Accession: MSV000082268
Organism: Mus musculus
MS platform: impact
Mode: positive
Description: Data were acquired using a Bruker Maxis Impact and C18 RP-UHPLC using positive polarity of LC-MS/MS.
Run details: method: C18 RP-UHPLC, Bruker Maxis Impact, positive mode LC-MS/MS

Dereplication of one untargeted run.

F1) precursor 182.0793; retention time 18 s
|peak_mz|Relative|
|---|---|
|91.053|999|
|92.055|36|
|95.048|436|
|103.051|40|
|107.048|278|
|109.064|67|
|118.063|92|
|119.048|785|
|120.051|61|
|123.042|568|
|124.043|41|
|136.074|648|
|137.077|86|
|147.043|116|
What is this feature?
Tyrosine, C9H11NO3, [M+H]+, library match (level 2). SMILES NC(Cc1ccc(O)cc1)C(=O)O.
Peak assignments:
91.053 C7H7+ benzyl/tropylium
95.048 C6H7O+ (*c1ccc(O)cc1)
118.063 C8H8N+ loss of CH2O2 + H2O
119.048 C8H7O+ loss of CH5NO2
123.042 C7H7O2+ loss of C2H5NO
136.074 C8H10NO+ tyrosine immonium
147.043 C9H7O2+ loss of H2O + NH3

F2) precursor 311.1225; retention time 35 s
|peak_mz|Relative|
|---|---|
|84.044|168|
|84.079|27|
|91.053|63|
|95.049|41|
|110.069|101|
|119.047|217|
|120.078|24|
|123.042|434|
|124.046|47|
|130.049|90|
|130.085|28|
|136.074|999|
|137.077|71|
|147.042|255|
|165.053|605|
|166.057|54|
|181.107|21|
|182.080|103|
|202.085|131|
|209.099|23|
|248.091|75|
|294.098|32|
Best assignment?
Glutamyltyrosine, C14H18N2O6, [M+H]+, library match (level 2). SMILES c1(O)ccc(CC(NC(=O)CCC(N)C(=O)O)C(=O)O)cc1.
Peak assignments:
84.044 C4H6NO+
91.053 C7H7+ benzyl/tropylium
95.049 C6H7O+ (*c1ccc(O)cc1)
119.047 C8H7O+ loss of C6H12N2O5
123.042 C7H7O2+ loss of C7H12N2O4
130.049 C5H8NO3+ (*C(=O)CCC(N)C(=O)O)
136.074 C8H10NO+ tyrosine immonium
147.042 C9H7O2+ loss of C5H12N2O4
165.053 C9H9O3+ (*C(Cc1ccc(O)cc1)C(=O)O)
182.080 C9H12NO3+ (*NC(Cc1ccc(O)cc1)C(=O)O)
202.085 C12H12NO2+ loss of C2H7NO4

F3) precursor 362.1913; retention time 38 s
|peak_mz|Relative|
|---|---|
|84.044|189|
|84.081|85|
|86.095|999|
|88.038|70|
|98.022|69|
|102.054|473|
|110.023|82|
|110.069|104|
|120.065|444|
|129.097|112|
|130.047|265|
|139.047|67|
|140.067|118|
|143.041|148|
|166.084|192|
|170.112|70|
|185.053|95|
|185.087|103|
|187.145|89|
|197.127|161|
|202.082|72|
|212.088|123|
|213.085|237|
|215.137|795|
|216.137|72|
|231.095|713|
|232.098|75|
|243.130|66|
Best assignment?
C15H28N3O7+; most likely C15H27N3O7 as [M+H]+. No structure assigned. Estimated probability 0.97.
Peak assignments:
84.044 C4H6NO+
84.081 C5H10N+
86.095 C5H12N+
88.038 C3H6NO2+
98.022 C4H4NO2+
102.054 C4H8NO2+
110.023 C5H4NO2+
110.069 C5H8N3+
166.084 C9H12NO2+ loss of C6H16N2O5
185.053 C7H9N2O4+ loss of C8H19NO3
187.145 C14H19+ loss of CH9N3O7
197.127 C10H17N2O2+ loss of C5H11NO5
212.088 C10H14NO4+ loss of C5H14N2O3
213.085 C9H13N2O4+ loss of C6H15NO3
215.137 C10H19N2O3+ loss of C5H9NO4
231.095 C9H15N2O5+ loss of C6H13NO2
243.130 C11H19N2O4+ loss of C4H9NO3

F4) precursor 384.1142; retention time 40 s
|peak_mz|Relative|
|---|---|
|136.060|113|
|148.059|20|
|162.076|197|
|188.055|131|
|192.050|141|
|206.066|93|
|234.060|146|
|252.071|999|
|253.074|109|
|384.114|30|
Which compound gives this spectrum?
S-N6-succinyladenosine, C14H17N5O8, [M+H]+, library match (level 2). SMILES O=C(O)CC(Nc1ncnc2c1ncn2C1OC(CO)C(O)C1O)C(=O)O.
Peak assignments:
188.055 C8H6N5O+ loss of C6H12O7
206.066 C8H8N5O2+ loss of C6H10O6
234.060 C9H8N5O3+ loss of C5H10O5
252.071 C9H10N5O4+ (*n1cnc2c(NC(CC(=O)O)C(=O)O)ncnc21)
384.114 precursor

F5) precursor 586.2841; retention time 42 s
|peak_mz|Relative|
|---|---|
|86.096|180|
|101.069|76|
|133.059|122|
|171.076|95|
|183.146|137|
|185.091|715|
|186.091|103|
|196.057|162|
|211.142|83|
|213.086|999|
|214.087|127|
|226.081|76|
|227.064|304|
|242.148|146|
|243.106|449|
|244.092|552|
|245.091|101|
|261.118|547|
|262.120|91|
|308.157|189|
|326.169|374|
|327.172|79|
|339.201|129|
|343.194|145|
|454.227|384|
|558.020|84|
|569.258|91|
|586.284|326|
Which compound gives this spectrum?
C24H40N7O10+; most likely C24H39N7O10 as [M+H]+. No structure assigned. Estimated probability 0.99.
Possible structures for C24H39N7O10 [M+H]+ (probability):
CC(C)CC(NC(=O)C1CCCN1C(=O)C(N)CC(=O)O)C(=O)NC(CCC(N)=O)C(=O)NC(CC(N)=O)C(=O)O (in silico): 0.12
none of these: 0.88
Peak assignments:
86.096 C5H12N+
101.069 C4H9N2O+
133.059 C4H9N2O3+
171.076 C7H11N2O3+
183.146 C10H19N2O+
185.091 C8H13N2O3+
186.091 C12H12NO+
211.142 C11H19N2O2+
242.148 C11H20N3O3+
245.091 C13H13N2O3+
454.227 C20H32N5O7+ loss of C4H8N2O3

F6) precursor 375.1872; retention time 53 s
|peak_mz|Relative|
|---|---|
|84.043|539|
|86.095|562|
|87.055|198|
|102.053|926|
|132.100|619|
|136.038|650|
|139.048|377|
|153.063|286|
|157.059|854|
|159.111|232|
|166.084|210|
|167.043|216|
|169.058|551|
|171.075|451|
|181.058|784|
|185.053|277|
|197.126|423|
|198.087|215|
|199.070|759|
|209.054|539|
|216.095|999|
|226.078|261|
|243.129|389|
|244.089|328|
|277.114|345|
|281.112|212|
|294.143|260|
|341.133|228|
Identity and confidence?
C15H27N4O7+; most likely C15H26N4O7 as [M+H]+. No structure assigned. Estimated probability 0.98.
Possible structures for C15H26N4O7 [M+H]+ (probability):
Asn-Glu-Leu, CC(C)CC(NC(=O)C(CCC(=O)O)NC(=O)C(N)CC(N)=O)C(=O)O: 0.13
Asn-Glu-Ile, CCC(C)C(NC(=O)C(CCC(=O)O)NC(=O)C(N)CC(N)=O)C(=O)O: 0.09
none of these: 0.78
Peak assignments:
84.043 C4H6NO+
86.095 C5H12N+
87.055 C3H7N2O+
102.053 C4H8NO2+
132.100 C6H14NO2+
136.038 C7H6NO2+
139.048 C6H7N2O2+
153.063 C7H9N2O2+
157.059 C6H9N2O3+
159.111 C7H15N2O2+
166.084 C9H12NO2+
167.043 C7H7N2O3+
169.058 C7H9N2O3+
171.075 C7H11N2O3+
181.058 C8H9N2O3+ loss of C7H18N2O4
185.053 C7H9N2O4+ loss of C8H18N2O3
197.126 C10H17N2O2+ loss of C5H10N2O5
199.070 C8H11N2O4+ loss of C7H16N2O3
216.095 C8H14N3O4+ loss of C7H13NO3
226.078 C9H12N3O4+ loss of C6H15NO3
243.129 C11H19N2O4+ loss of C4H8N2O3
244.089 C9H14N3O5+ loss of C6H13NO2
277.114 C14H17N2O4+ loss of CH10N2O3
281.112 C13H17N2O5+ loss of C2H10N2O2
294.143 C14H20N3O4+ loss of CH7NO3

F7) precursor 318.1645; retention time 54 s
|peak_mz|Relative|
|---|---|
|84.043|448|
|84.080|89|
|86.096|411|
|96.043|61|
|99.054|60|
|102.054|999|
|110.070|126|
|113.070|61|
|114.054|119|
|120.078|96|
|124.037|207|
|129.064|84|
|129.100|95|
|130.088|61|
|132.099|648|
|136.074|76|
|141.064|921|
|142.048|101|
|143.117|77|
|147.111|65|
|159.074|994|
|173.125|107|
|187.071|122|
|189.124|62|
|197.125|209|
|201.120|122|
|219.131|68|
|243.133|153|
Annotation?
C13H24N3O6+; most likely C13H23N3O6 as [M+H]+. No structure assigned. Estimated probability 0.99.
Possible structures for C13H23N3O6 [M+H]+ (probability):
Gly-Glu-Leu, CC(C)CC(NC(=O)C(CCC(=O)O)NC(=O)CN)C(=O)O: 0.12
Gly-Glu-Ile, CCC(C)C(NC(=O)C(CCC(=O)O)NC(=O)CN)C(=O)O: 0.08
none of these: 0.80
Peak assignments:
84.043 C4H6NO+
84.080 C5H10N+
86.096 C5H12N+
96.043 C5H6NO+
99.054 C4H7N2O+
102.054 C4H8NO2+
110.070 C5H8N3+
113.070 C5H9N2O+
114.054 C5H8NO2+
124.037 C6H6NO2+ loss of C7H18N2O4
129.064 C5H9N2O2+ loss of C8H15NO4
129.100 C6H13N2O+ loss of C7H11NO5
132.099 C6H14NO2+ loss of C7H10N2O4
136.074 C8H10NO+ loss of C5H14N2O5
141.064 C6H9N2O2+ loss of C7H15NO4
142.048 C6H8NO3+ loss of C7H16N2O3
143.117 C7H15N2O+ loss of C6H9NO5
147.111 C6H15N2O2+ loss of C7H9NO4
159.074 C6H11N2O3+ loss of C7H13NO3
187.071 C10H9N3O+•
197.125 C10H17N2O2+ loss of C3H7NO4
201.120 C9H17N2O3+ loss of C4H7NO3
219.131 C9H19N2O4+ loss of C4H5NO2
243.133 C11H19N2O4+ loss of C2H5NO2

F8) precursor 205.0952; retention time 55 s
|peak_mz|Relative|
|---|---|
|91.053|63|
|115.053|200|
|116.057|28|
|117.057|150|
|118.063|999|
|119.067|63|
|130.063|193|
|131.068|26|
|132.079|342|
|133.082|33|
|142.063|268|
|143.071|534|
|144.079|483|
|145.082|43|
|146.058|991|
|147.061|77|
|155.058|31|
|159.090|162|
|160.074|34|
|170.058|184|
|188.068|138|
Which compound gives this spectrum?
Level 2: Tryptophan | C11H12N2O2 | [M+H]+ | NC(Cc1c[nH]c2ccccc12)C(=O)O.
Peak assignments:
91.053 C7H7+ loss of C4H6N2O2
115.053 C9H7+ loss of C2H6N2O2
117.057 C8H7N+•
118.063 C8H8N+ (*c1c[nH]c2ccccc12)
130.063 C9H8N+ indolylmethyl (quinolinium)
132.079 C9H10N+ (*Cc1c[nH]c2ccccc12)
142.063 C10H8N+ loss of CH5NO2
143.071 C10H9N+•
144.079 C10H10N+ loss of CH3NO2
146.058 C9H8NO+ loss of C2H5NO
159.090 C10H11N2+ tryptophan immonium
170.058 C11H8NO+ loss of H2O + NH3
188.068 C11H10NO2+ loss of NH3

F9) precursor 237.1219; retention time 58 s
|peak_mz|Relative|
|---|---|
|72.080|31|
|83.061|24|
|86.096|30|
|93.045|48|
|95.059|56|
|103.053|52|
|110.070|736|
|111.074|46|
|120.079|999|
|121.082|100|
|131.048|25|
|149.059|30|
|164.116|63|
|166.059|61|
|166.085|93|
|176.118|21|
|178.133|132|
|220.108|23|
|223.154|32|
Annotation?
C12H17N2O3+; most likely C12H16N2O3 as [M+H]+. No structure assigned. Estimated probability 0.92.
Peak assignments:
95.059 C5H7N2+ loss of C7H10O3
103.053 C8H7+ loss of C4H10N2O3
166.085 C9H12NO2+ loss of C3H5NO

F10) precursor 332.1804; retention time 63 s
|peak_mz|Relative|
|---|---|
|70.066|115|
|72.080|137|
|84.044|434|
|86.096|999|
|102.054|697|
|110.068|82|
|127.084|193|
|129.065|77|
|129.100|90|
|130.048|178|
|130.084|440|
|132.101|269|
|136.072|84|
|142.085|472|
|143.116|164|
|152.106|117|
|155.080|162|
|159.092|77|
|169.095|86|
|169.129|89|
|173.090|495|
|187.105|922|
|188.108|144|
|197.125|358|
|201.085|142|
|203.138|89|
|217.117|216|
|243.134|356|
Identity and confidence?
C14H26N3O6+; most likely C14H25N3O6 as [M+H]+. No structure assigned. Estimated probability 0.97.
Possible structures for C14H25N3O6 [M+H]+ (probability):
Glu-Ala-Ile, CCC(C)C(NC(=O)C(C)NC(=O)C(N)CCC(=O)O)C(=O)O: 0.08
Glu-Ala-Leu, CC(C)CC(NC(=O)C(C)NC(=O)C(N)CCC(=O)O)C(=O)O: 0.03
none of these: 0.89
Peak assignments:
70.066 C4H8N+
72.080 C4H10N+
84.044 C4H6NO+
86.096 C5H12N+
102.054 C4H8NO2+
129.065 C5H9N2O2+
129.100 C6H13N2O+
130.048 C5H8NO3+
130.084 C6H12NO2+
132.101 C6H14NO2+
142.085 C7H12NO2+ loss of C7H14N2O4
143.116 C7H15N2O+ loss of C7H11NO5
152.106 C9H14NO+ loss of C5H12N2O5
155.080 C7H11N2O2+ loss of C7H15NO4
169.095 C8H13N2O2+ loss of C6H13NO4
173.090 C7H13N2O3+ loss of C7H13NO3
187.105 C8H15N2O3+ loss of C6H11NO3
197.125 C10H17N2O2+ loss of C4H9NO4
201.085 C8H13N2O4+ loss of C6H13NO2
217.117 C9H17N2O4+ loss of C5H9NO2
243.134 C14H17N3O+•

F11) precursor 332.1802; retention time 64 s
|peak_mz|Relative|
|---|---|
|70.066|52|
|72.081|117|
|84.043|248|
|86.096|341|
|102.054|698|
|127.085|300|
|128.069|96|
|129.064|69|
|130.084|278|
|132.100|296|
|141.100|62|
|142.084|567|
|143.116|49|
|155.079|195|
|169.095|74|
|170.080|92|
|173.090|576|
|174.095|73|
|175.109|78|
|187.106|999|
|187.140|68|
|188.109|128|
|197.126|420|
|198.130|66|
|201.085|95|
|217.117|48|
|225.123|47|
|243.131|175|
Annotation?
C14H26N3O6+; most likely C14H25N3O6 as [M+H]+. No structure assigned. Estimated probability 0.98.
Possible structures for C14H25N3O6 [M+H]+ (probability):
Glu-Ala-Ile, CCC(C)C(NC(=O)C(C)NC(=O)C(N)CCC(=O)O)C(=O)O: 0.08
Glu-Ala-Leu, CC(C)CC(NC(=O)C(C)NC(=O)C(N)CCC(=O)O)C(=O)O: 0.03
none of these: 0.89
Peak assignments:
72.081 C4H10N+
84.043 C4H6NO+
86.096 C5H12N+
102.054 C4H8NO2+
127.085 C6H11N2O+
128.069 C6H10NO2+
129.064 C5H9N2O2+
130.084 C6H12NO2+
132.100 C6H14NO2+
141.100 C7H13N2O+ loss of C7H13NO5
142.084 C7H12NO2+ loss of C7H14N2O4
143.116 C7H15N2O+ loss of C7H11NO5
155.079 C7H11N2O2+ loss of C7H15NO4
169.095 C8H13N2O2+ loss of C6H13NO4
170.080 C8H12NO3+ loss of C6H14N2O3
173.090 C7H13N2O3+ loss of C7H13NO3
187.106 C8H15N2O3+ loss of C6H11NO3
197.126 C10H17N2O2+ loss of C4H9NO4
201.085 C8H13N2O4+ loss of C6H13NO2
217.117 C9H17N2O4+ loss of C5H9NO2
243.131 C11H19N2O4+ loss of C3H7NO2

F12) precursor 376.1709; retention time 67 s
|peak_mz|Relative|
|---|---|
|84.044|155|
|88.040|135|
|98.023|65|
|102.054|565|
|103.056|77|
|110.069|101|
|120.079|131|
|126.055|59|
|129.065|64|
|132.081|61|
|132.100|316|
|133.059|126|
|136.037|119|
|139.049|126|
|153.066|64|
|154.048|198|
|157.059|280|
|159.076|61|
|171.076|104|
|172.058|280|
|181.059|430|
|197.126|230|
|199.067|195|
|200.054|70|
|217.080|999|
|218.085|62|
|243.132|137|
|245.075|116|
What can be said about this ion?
C15H26N3O8+; most likely C15H25N3O8 as [M+H]+. No structure assigned. Estimated probability 0.92.
Possible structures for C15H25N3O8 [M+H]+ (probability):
Asp-Glu-Leu, CC(C)CC(NC(=O)C(CCC(=O)O)NC(=O)C(N)CC(=O)O)C(=O)O: 0.10
Asp-Glu-Ile, CCC(C)C(NC(=O)C(CCC(=O)O)NC(=O)C(N)CC(=O)O)C(=O)O: 0.07
Glu-Asp-Ile, CCC(C)C(NC(=O)C(CC(=O)O)NC(=O)C(N)CCC(=O)O)C(=O)O: 0.04
none of these: 0.79
Peak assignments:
84.044 C4H6NO+
88.040 C3H6NO2+
98.023 C4H4NO2+
102.054 C4H8NO2+
110.069 C5H8N3+
129.065 C5H9N2O2+
132.100 C6H14NO2+
133.059 C4H9N2O3+
139.049 C6H7N2O2+
154.048 C7H8NO3+
157.059 C6H9N2O3+
159.076 C6H11N2O3+
171.076 C7H11N2O3+
172.058 C7H10NO4+
181.059 C8H9N2O3+ loss of C7H17NO5
197.126 C10H17N2O2+ loss of C5H9NO6
200.054 C8H10NO5+ loss of C7H16N2O3
217.080 C8H13N2O5+ loss of C7H13NO3
243.132 C11H19N2O4+ loss of C4H7NO4
245.075 C9H13N2O6+ loss of C6H13NO2

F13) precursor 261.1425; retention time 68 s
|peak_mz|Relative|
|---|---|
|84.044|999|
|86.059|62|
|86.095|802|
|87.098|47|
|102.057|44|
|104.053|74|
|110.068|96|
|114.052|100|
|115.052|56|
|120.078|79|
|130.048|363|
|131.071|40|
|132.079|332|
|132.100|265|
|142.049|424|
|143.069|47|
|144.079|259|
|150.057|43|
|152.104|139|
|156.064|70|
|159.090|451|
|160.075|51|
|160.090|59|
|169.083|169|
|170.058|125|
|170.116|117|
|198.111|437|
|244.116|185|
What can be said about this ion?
Formula C11H20N2O5, ion [M+H]+. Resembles gamma-Glutamylleucine (CC(C)CC(NC(=O)CCC(N)C(=O)O)C(=O)O) but not peak for peak; possibly an isomer.
Peak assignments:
84.044 C4H6NO+ loss of C7H15NO4
86.095 C5H12N+ loss of C6H9NO5
130.048 C5H8NO3+ loss of C6H13NO2
132.100 C6H14NO2+ loss of C5H7NO3
142.049 C6H8NO3+ loss of C5H13NO2
152.104 C9H14NO+ loss of C2H7NO4
169.083 C9H13O3+ loss of C2H8N2O2
170.116 C9H16NO2+ loss of C2H5NO3
198.111 C10H16NO3+ loss of CH5NO2
244.116 C11H18NO5+ loss of NH3

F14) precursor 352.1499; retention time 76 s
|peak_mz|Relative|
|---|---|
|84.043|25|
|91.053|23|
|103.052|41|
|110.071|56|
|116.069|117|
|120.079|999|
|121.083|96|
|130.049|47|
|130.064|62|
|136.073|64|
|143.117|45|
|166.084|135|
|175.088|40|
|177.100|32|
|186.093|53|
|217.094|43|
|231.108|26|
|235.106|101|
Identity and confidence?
C16H22N3O6+; most likely C16H21N3O6 as [M+H]+. No structure assigned. Estimated probability 0.94.
Peak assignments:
103.052 C8H7+
116.069 C5H10NO2+
130.049 C5H8NO3+
130.064 C9H8N+
136.073 C8H10NO+
143.117 C7H15N2O+
166.084 C9H12NO2+ loss of C7H10N2O4
217.094 C12H13N2O2+ loss of C4H9NO4
235.106 C12H15N2O3+ loss of C4H7NO3

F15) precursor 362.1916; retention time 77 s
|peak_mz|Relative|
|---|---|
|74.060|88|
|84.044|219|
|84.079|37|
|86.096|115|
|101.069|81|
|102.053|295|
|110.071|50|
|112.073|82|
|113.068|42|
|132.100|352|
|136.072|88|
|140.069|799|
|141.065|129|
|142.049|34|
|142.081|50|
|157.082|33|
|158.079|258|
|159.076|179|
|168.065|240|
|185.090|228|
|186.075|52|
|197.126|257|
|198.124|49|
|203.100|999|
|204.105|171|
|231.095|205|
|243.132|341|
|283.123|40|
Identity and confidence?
C15H28N3O7+; most likely C15H27N3O7 as [M+H]+. No structure assigned. Estimated probability 0.95.
Possible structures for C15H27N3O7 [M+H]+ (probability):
Thr-Glu-Leu, CC(C)CC(NC(=O)C(CCC(=O)O)NC(=O)C(N)C(C)O)C(=O)O: 0.16
Thr-Glu-Ile, CCC(C)C(NC(=O)C(CCC(=O)O)NC(=O)C(N)C(C)O)C(=O)O: 0.14
none of these: 0.70
Peak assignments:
74.060 C3H8NO+
84.044 C4H6NO+
86.096 C5H12N+
101.069 C4H9N2O+
102.053 C4H8NO2+
110.071 C5H8N3+
132.100 C6H14NO2+
140.069 C7H10NO2+
141.065 C6H9N2O2+
158.079 C7H12NO3+
159.076 C6H11N2O3+
168.065 C8H10NO3+ loss of C7H18N2O4
185.090 C8H13N2O3+ loss of C7H15NO4
186.075 C8H12NO4+ loss of C7H16N2O3
197.126 C10H17N2O2+ loss of C5H11NO5
203.100 C8H15N2O4+ loss of C7H13NO3
231.095 C9H15N2O5+ loss of C6H13NO2
243.132 C11H19N2O4+ loss of C4H9NO3

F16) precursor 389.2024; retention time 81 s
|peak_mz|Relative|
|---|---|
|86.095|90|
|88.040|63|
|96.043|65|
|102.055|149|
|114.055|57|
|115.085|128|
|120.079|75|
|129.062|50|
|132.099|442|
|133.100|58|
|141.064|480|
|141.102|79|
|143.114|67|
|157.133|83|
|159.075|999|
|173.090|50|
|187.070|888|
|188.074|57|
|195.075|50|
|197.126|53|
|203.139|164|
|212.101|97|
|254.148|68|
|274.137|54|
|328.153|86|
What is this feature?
C16H29N4O7+; most likely C16H28N4O7 as [M+H]+. No structure assigned. Estimated probability 0.97.
Peak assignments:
86.095 C5H12N+
96.043 C5H6NO+
115.085 C5H11N2O+
141.064 C6H9N2O2+
141.102 C7H13N2O+
159.075 C6H11N2O3+
173.090 C7H13N2O3+
187.070 C7H11N2O4+
195.075 C9H11N2O3+ loss of C7H18N2O4
197.126 C10H17N2O2+ loss of C6H12N2O5
203.139 C12H17N3+•
212.101 C9H14N3O3+ loss of C7H15NO4
254.148 C12H20N3O3+ loss of C4H9NO4
274.137 C11H20N3O5+ loss of C5H9NO2

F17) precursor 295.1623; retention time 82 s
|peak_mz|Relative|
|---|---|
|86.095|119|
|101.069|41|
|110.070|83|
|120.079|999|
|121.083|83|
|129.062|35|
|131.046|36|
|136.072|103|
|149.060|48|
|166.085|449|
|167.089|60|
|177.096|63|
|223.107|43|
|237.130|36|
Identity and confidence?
The ion is C15H23N2O4+. Class: Carboxylic acids and derivatives. Estimated probability 0.99.
Peak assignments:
86.095 C5H12N+
101.069 C4H9N2O+ loss of C11H14O3
166.085 C9H12NO2+ loss of C6H11NO2
223.107 C11H15N2O3+ loss of C4H8O

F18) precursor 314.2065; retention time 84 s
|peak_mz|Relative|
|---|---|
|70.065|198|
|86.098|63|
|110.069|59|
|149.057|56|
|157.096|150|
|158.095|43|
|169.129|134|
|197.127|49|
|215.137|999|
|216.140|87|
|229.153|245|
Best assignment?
C15H28N3O4+; most likely C15H27N3O4 as [M+H]+. No structure assigned. Estimated probability 0.99.
Possible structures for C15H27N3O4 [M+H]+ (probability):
Val-Pro-Val, CC(C)C(N)C(=O)N1CCCC1C(=O)NC(C(=O)O)C(C)C: 0.22
Pro-Val-Val, CC(C)C(NC(=O)C(NC(=O)C1CCCN1)C(C)C)C(=O)O: 0.06
none of these: 0.72
Peak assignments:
70.065 C4H8N+
110.069 C5H8N3+
157.096 C7H13N2O2+ loss of C8H15NO2
158.095 C11H12N+ loss of C4H16N2O4
197.127 C10H17N2O2+ loss of C5H11NO2
215.137 C10H19N2O3+ loss of C5H9NO
229.153 C11H21N2O3+ loss of C4H7NO

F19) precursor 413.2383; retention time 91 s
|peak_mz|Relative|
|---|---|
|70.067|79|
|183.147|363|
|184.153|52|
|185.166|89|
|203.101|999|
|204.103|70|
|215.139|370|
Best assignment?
C19H33N4O6+; most likely C19H32N4O6 as [M+H]+. No structure assigned. Estimated probability 0.97.
Possible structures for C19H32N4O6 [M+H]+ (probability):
CCC(C)C(NC(=O)C1CCCN1)C(=O)N1CCCC1C(=O)NC(CO)C(=O)O (in silico): 0.11
CC(C)CC(NC(=O)C1CCCN1)C(=O)N1CCCC1C(=O)NC(CO)C(=O)O (in silico): 0.04
none of these: 0.85
Peak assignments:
183.147 C10H19N2O+
203.101 C8H15N2O4+
215.139 C13H17N3+•

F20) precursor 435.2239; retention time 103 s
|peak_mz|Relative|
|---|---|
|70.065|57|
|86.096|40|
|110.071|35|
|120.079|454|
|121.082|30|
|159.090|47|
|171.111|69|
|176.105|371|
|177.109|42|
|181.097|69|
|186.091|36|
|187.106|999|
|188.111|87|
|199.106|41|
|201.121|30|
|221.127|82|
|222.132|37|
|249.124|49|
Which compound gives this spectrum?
C21H31N4O6+; most likely C21H30N4O6 as [M+H]+. No structure assigned. Estimated probability 0.99.
Possible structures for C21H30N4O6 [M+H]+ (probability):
CC(NC(=O)C1CCCN1C(=O)C(NC(=O)C(N)Cc1ccccc1)C(C)O)C(=O)O (in silico): 0.21
none of these: 0.79
Peak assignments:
70.065 C4H8N+
86.096 C5H12N+
159.090 C10H11N2+
171.111 C8H15N2O2+
176.105 C11H14NO+
181.097 C9H13N2O2+
187.106 C8H15N2O3+
199.106 C9H15N2O3+
221.127 C12H17N2O2+
249.124 C18H17O+ loss of C3H14N4O5
